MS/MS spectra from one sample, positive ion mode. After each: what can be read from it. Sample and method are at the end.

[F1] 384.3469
384.346   100 (precursor), 58.066   33 (C3H8N+), 117.055   24 (C5H9O3+), 282.315   12, 103.076   12 (C5H11O2+), 132.066   8 (C5H10NO3+), 57.071   7 (C4H9+), 86.060   7 (C4H8NO+), 160.096   3, 85.029   3 (C4H5O2+), 71.086   3 (C5H11+), 72.045   3 (C3H6NO+), 324.325   3, 81.070   2 (C6H9+)
Interpretation: Composition C23H46NO3+; not identified further. Estimated probability 0.96. tR 9.9 min.

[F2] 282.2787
282.279   100 (precursor), 97.101   13 (C7H13+), 69.070   12 (C5H9+), 83.086   10 (C6H11+), 95.086   8 (C7H11+), 81.070   8 (C6H9+), 67.055   5 (C5H7+), 135.117   4 (C10H15+), 111.117   4 (C8H15+), 55.055   3 (C4H7+), 265.250   3, 97.065   3 (C6H9O+), 146.120   3, 111.081   2 (C7H11O+)
Interpretation: Composition C18H36NO+; not identified further. Estimated probability 1.00. tR 9.9 min.

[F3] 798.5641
184.073   100 (C5H15NO4P+), 86.097   18 (C5H12N+), 798.566   11 (precursor), 125.000   10 (C2H6O4P+), 60.082   3, 217.018   2, 104.108   2, 71.074   2, 92.021   2, 185.076   2, 780.545   1
Interpretation: Lipid PC 36:4;O (C44H80NO9P, [M+H]+); chains and positions are not fixed. Estimated probability 0.97. tR 10.0 min.

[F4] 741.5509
558.486   100 (C34H65NNaO3+), 741.552   77 (precursor), 308.294   37, 86.097   37 (C5H12N+), 682.477   36, 559.487   12, 337.272   10 (C19H38NaO3+), 146.982   9 (C2H5NaO4P+), 184.073   8, 306.274   3, 62.054   3, 557.465   3, 71.074   3, 67.055   3
Interpretation: Likely formula C39H79N2O7P ([M+Na]+, ion C39H79N2NaO7P+). Estimated probability 0.95. tR 10.0 min.

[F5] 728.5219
184.073   100 (C5H15NO4P+), 86.097   19 (C5H12N+), 728.521   13 (precursor), 125.000   9 (C2H6O4P+), 185.077   4, 60.081   3, 195.036   2, 116.968   2, 92.023   2, 71.073   1
Interpretation: phosphatidylcholine; PC 32:3; C40H74NO8P; [M+H]+. Only the total of carbons and double bonds is known. tR 10.0 min.

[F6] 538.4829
85.029   100 (C4H5O2+), 538.483   60 (precursor), 60.082   11 (C3H10N+), 144.102   4, 69.071   3, 497.294   3, 71.086   3, 83.086   3, 81.070   3, 57.071   2, 85.102   2, 92.024   2, 95.086   2, 97.102   2
Interpretation: Composition C33H64NO4+; not identified further. Estimated probability 0.98. tR 10.1 min.

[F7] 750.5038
184.073   100, 146.982   63 (C2H5NaO4P+), 86.097   49 (C5H12N+), 750.503   47 (precursor), 567.437   14, 691.425   9, 125.000   5, 81.070   5 (C6H9+), 71.073   5, 95.086   5 (C7H11+), 545.455   4 (C33H62NaO4+), 57.071   4, 314.967   3, 96.923   3
Interpretation: Composition C40H74NNaO8P+; not identified further. Estimated probability 0.98. tR 10.1 min.

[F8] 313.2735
95.086   100 (C7H11+), 81.070   81 (C6H9+), 71.086   79 (C5H11+), 69.070   75 (C5H9+), 299.257   67, 57.071   65 (C4H9+), 109.101   59 (C8H13+), 83.086   54 (C6H11+), 97.101   54 (C7H13+), 85.102   30 (C6H13+), 67.055   29 (C5H7+), 179.143   25, 137.133   25 (C10H17+), 155.142   22
Interpretation: Composition C19H37O3+; not identified further. Estimated probability 1.00. tR 10.2 min.

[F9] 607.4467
120.081   100 (C8H10N+), 180.102   46 (C10H14NO2+), 217.018   10, 413.265   7, 89.060   4, 428.352   3, 121.084   2, 400.357   2, 607.440   2, 92.023   2, 103.055   2, 121.065   2, 414.269   2, 163.075   1
Interpretation: Likely formula C38H58N2O4 ([M+H]+, ion C38H59N2O4+). Likely class: Carboxylic acids and derivatives. Estimated probability 0.97. tR 10.3 min.
Ranked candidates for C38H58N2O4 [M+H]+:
- CCCCCCCCCCCCCCCCCCC(=O)NC(Cc1ccccc1)C(=O)NC(Cc1ccccc1)C(=O)OC (in silico): 0.08
- CCCCCCCCCCCCCCCCCCCC(=O)NC(Cc1ccccc1)C(=O)NC(Cc1ccccc1)C(=O)O (in silico): 0.04
- CCCCCC=CCC=CCC=CCC=CCCCCCC(=O)NC(CC(C)C)C(=O)NC(Cc1ccccc1)C(=O)OC (in silico): 0.03
- something else: 0.85

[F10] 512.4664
85.029   100 (C4H5O2+), 512.468   60 (precursor), 71.086   26 (C5H11+), 57.071   19 (C4H9+), 85.102   15 (C6H13+), 470.330   14, 101.060   12 (C5H9O2+), 60.082   10 (C3H10N+), 111.044   9 (C6H7O2+), 129.055   9 (C6H9O3+), 147.065   7 (C6H11O4+), 471.336   6, 311.259   6 (C19H35O3+), 144.102   5 (C7H14NO2+)
Interpretation: Composition C31H62NO4+; not identified further. Estimated probability 0.98. tR 10.4 min.

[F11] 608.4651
184.073   100 (C5H15NO4P+), 104.107   78 (C5H14NO+), 608.464   43 (precursor), 86.097   26 (C5H12N+), 125.000   13 (C2H6O4P+), 60.082   8 (C3H10N+), 590.455   5 (C32H65NO6P+ loss of H2O), 120.081   5 (C8H10N+), 89.060   3, 180.101   2, 71.074   2, 217.018   2, 185.076   2, 425.400   1
Interpretation: Fragments are those of a lysophosphatidylcholine. Mass fits LPC 24:0, C32H66NO7P, as [M+H]+. tR 10.4 min.

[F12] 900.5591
623.503   100 (C34H72O7P+), 95.086   19 (C7H11+), 624.503   19, 91.055   17 (C7H7+), 81.071   15 (C6H9+), 67.055   13 (C5H7+), 79.055   12 (C6H7+), 71.086   11 (C5H11+), 93.070   10 (C7H9+), 105.070   10 (C8H9+), 109.101   9 (C8H13+), 85.102   9 (C6H13+), 117.070   9 (C9H9+), 313.274   8 (C19H37O3+)
Interpretation: Fragments are those of a phosphatidylinositol. Mass fits PI 38:6, C47H79O13P, as [M+NH4]+. tR 10.5 min.

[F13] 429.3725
165.091   100 (C10H13O2+), 429.372   77 (precursor), 163.111   19 (C11H15O+), 177.091   12 (C11H13O2+), 205.122   12 (C13H17O2+), 71.086   12 (C5H11+), 191.106   12 (C12H15O2+), 149.096   11 (C10H13O+), 57.071   9 (C4H9+), 85.102   6 (C6H13+), 219.137   6, 175.111   6 (C12H15O+), 95.086   6 (C7H11+), 166.094   5
Interpretation: Composition C29H49O2+; not identified further. Likely class: Prenol lipids. Estimated probability 0.98. tR 10.5 min.
Ranked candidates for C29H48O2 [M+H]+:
- Cc1c(C)c2c(c(C)c1O)CCC(C)(C=CCC(C)CCCC(C)CCCC(C)C)O2: 0.26
- something else: 0.74

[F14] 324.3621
324.362   100 (precursor), 83.086   10 (C6H11+), 69.071   10 (C5H9+), 92.019   6, 57.071   5 (C4H9+), 92.024   5, 97.102   4 (C7H13+), 55.055   3 (C4H7+), 123.024   3, 238.824   3, 75.041   2
Interpretation: Composition C22H46N+; not identified further. Estimated probability 1.00. tR 10.6 min.

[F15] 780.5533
184.073   100 (C5H15NO4P+), 86.097   18 (C5H12N+), 125.000   11 (C2H6O4P+), 780.553   9 (precursor), 60.082   4, 185.077   2, 71.074   1, 104.107   1
Interpretation: [M+H]+ of PC 36:5, C44H78NO8P (rule-based lipid annotation). Sum composition; the individual chains are not resolved. tR 10.6 min.

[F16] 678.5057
184.073   100 (C5H15NO4P+), 185.077   24, 86.097   18 (C5H12N+), 186.077   13, 125.000   9 (C2H6O4P+), 60.081   4, 87.100   4, 678.500   3, 104.107   2, 127.004   1
Interpretation: Fragments are those of a phosphatidylcholine. Mass fits PC 28:0, C36H72NO8P, as [M+H]+. Sum composition; the individual chains are not resolved. tR 10.7 min.

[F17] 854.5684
184.073   100 (C5H15NO4P+), 86.097   21 (C5H12N+), 125.000   10 (C2H6O4P+), 854.569   9 (precursor), 60.081   4, 185.077   2, 71.074   1, 104.107   1, 98.984   1
Interpretation: Fragments are those of a phosphatidylcholine. Mass fits PC 42:10, C50H80NO8P, as [M+H]+. tR 10.7 min.

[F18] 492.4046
85.102   100 (C6H13+), 71.086   87 (C5H11+), 149.023   82 (C8H5O3+), 57.071   60 (C4H9+), 474.465   30, 100.112   27, 236.237   26 (C16H30N+), 69.070   23 (C5H9+), 92.020   22, 363.170   20, 141.164   20 (C10H21+), 280.263   20, 251.048   17, 83.086   17 (C6H11+)
Interpretation: Composition C30H54NO4+; not identified further. Estimated probability 0.91. tR 10.9 min.

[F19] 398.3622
398.362   100 (precursor), 131.070   34 (C6H11O3+), 100.076   10 (C5H10NO+), 174.112   7 (C8H16NO3+), 296.332   6 (C20H42N+), 99.044   5 (C5H7O2+), 114.092   4 (C6H12NO+), 280.300   4 (C19H38N+), 380.349   4, 103.039   4 (C4H7O3+), 58.066   4 (C3H8N+), 92.024   4, 338.341   3, 86.060   3 (C4H8NO+)
Interpretation: Formula only (level 4): C24H47NO3, [M+H]+. tR 11.0 min.

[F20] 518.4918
518.493   100 (precursor), 262.253   68 (C18H32N+), 500.483   50 (C34H62NO+ loss of H2O), 81.071   29 (C6H9+), 280.262   28, 95.086   22 (C7H11+), 67.055   19 (C5H7+), 83.086   13 (C6H11+), 69.071   13 (C5H9+), 79.055   12 (C6H7+), 93.070   9 (C7H9+), 109.101   9 (C8H13+), 92.019   9, 92.025   7
Interpretation: Composition C34H64NO2+; not identified further. Estimated probability 0.99. tR 11.1 min.

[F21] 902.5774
625.518   100 (C34H74O7P+), 626.521   18, 95.086   17 (C7H11+), 91.055   15 (C7H7+), 81.071   15 (C6H9+), 67.055   11 (C5H7+), 71.086   10 (C5H11+), 131.085   9 (C10H11+), 93.070   9 (C7H9+), 79.055   9 (C6H7+), 85.102   9 (C6H13+), 184.073   8, 119.086   8 (C9H11+), 69.070   8 (C5H9+)
Interpretation: [M+NH4]+ of PI 38:5, C47H81O13P (rule-based lipid annotation). tR 11.1 min.

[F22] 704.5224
184.073   100 (C5H15NO4P+), 185.077   21, 86.097   17 (C5H12N+), 186.078   12, 125.000   11 (C2H6O4P+), 60.082   4, 87.100   3, 704.520   3 (precursor), 104.107   2, 71.073   1
Interpretation: PC 30:1, C38H74NO8P, [M+H]+; phosphatidylcholine by its class-specific fragments. Sum composition; the individual chains are not resolved. tR 11.2 min.

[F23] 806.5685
184.073   100 (C5H15NO4P+), 86.097   19 (C5H12N+), 125.000   10 (C2H6O4P+), 806.568   8 (precursor), 185.077   5, 60.082   4, 71.074   2, 92.024   2, 186.077   1, 87.100   1
Interpretation: Level 3: PC 38:6 | C46H80NO8P | [M+H]+. tR 11.3 min.

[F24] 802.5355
184.073   100, 86.097   31 (C5H12N+), 146.982   17 (C2H5NaO4P+), 802.543   14 (precursor), 125.000   10, 619.468   7 (C32H69NaO7P+), 743.461   4, 60.082   4, 71.074   3, 104.107   3, 95.086   2, 311.257   2, 81.070   2, 91.055   2
Interpretation: Composition C44H78NNaO8P+; not identified further. This ion alone may not settle the call. Estimated probability 0.97. tR 11.3 min.

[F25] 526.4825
85.029   100 (C4H5O2+), 526.479   53 (precursor), 100.112   14 (C6H14N+), 60.082   9 (C3H10N+), 92.022   8, 57.071   7 (C4H9+), 71.086   7 (C5H11+), 507.572   3, 69.070   3, 83.086   2, 467.413   2, 249.790   2, 376.385   2, 126.080   2
Interpretation: Lipid: CAR 25:0 (C32H63NO4, [M+H]+). Branching and the place of the chain on the backbone are not determined. tR 11.4 min.

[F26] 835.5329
575.503   100 (C37H67O4+), 81.070   36 (C6H9+), 95.086   33 (C7H11+), 67.055   29 (C5H7+), 71.086   18 (C5H11+), 109.101   16 (C8H13+), 576.506   16, 83.086   13 (C6H11+), 69.071   11 (C5H9+), 85.102   11 (C6H13+), 123.117   8 (C9H15+), 93.070   7 (C7H9+), 97.102   6 (C7H13+), 79.055   6 (C6H7+)
Interpretation: Lipid PI 34:2 (C43H79O13P, [M+H]+); chains and positions are not fixed. Estimated probability 0.96. tR 11.4 min.

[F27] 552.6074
552.607   100 (precursor), 534.598   9 (C37H76N+ loss of H2O), 69.071   3 (C5H9+), 92.019   3, 58.066   3 (C3H8N+), 57.071   2 (C4H9+), 284.332   2 (C19H42N+), 71.086   2 (C5H11+), 92.025   2, 83.086   1 (C6H11+), 489.468   1, 282.315   1 (C19H40N+), 517.462   1, 85.102   1 (C6H13+)
Interpretation: Likely formula C37H77NO ([M+H]+, ion C37H78NO+). Estimated probability 0.84. tR 11.4 min.
Ranked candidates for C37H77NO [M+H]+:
- CCCCCCCCCCCCCCCCCCN(C)CC(O)CCCCCCCCCCCCCCCC (in silico): 0.12
- something else: 0.88

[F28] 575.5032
575.503   100 (precursor), 81.070   42 (C6H9+), 95.086   42 (C7H11+), 67.055   35 (C5H7+), 109.101   21 (C8H13+), 71.086   20 (C5H11+), 57.071   18 (C4H9+), 85.102   15 (C6H13+), 69.071   14 (C5H9+), 83.086   12 (C6H11+), 123.117   9 (C9H15+), 93.070   9 (C7H9+), 79.055   8 (C6H7+), 97.102   7 (C7H13+)
Interpretation: Composition C37H67O4+; not identified further. Estimated probability 1.00. tR 11.5 min.

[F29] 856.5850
184.073   100 (C5H15NO4P+), 86.097   19 (C5H12N+), 125.000   11 (C2H6O4P+), 283.018   10, 856.585   9 (precursor), 60.081   4, 81.070   2, 185.077   2, 104.107   2, 95.086   2, 71.073   2, 575.498   1, 577.502   1, 109.101   1
Interpretation: Lipid: PC 42:9 (C50H82NO8P, [M+H]+). Sum composition; the individual chains are not resolved. tR 11.5 min.

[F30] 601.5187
601.519   100 (precursor), 81.070   51 (C6H9+), 95.086   44 (C7H11+), 67.055   43 (C5H7+), 69.071   23 (C5H9+), 83.086   21 (C6H11+), 109.101   20 (C8H13+), 217.018   17, 93.070   16 (C7H9+), 121.101   15 (C9H13+), 79.055   11 (C6H7+), 107.086   10 (C8H11+), 55.055   10 (C4H7+), 97.102   10 (C7H13+)
Interpretation: Likely formula C39H70O5 ([M+H-H2O]+, ion C39H69O4+). Likely class: Glycerolipids. Estimated probability 0.90. tR 11.6 min.

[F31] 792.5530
184.073   100 (C5H15NO4P+), 86.097   20 (C5H12N+), 125.000   11 (C2H6O4P+), 792.552   10 (precursor), 60.082   4, 185.077   2, 71.074   1, 104.107   1
Interpretation: Composition C45H79NO8P+; not identified further. Estimated probability 0.99. tR 11.6 min.

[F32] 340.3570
340.357   100 (precursor), 60.045   18 (C2H6NO+), 57.071   4 (C4H9+), 71.086   3 (C5H11+), 85.102   2 (C6H13+), 92.020   1
Interpretation: Likely formula C22H45NO ([M+H]+, ion C22H46NO+). Estimated probability 0.99. tR 11.6 min.
Ranked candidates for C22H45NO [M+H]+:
- N-icosylacetamide, CCCCCCCCCCCCCCCCCCCCNC(C)=O: 0.47
- something else: 0.53

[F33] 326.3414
326.341   100 (precursor), 74.061   18 (C3H8NO+), 58.066   8 (C3H8N+), 57.071   4 (C4H9+), 71.086   4 (C5H11+), 296.331   3, 282.315   2, 85.101   2 (C6H13+), 69.070   2 (C5H9+), 98.984   1, 83.086   1 (C6H11+), 308.329   1, 55.055   1
Interpretation: Composition C21H44NO+; not identified further. Estimated probability 1.00. tR 11.7 min.

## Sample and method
Organism: Homo sapiens
Instrument: Q-Exactive MS
Study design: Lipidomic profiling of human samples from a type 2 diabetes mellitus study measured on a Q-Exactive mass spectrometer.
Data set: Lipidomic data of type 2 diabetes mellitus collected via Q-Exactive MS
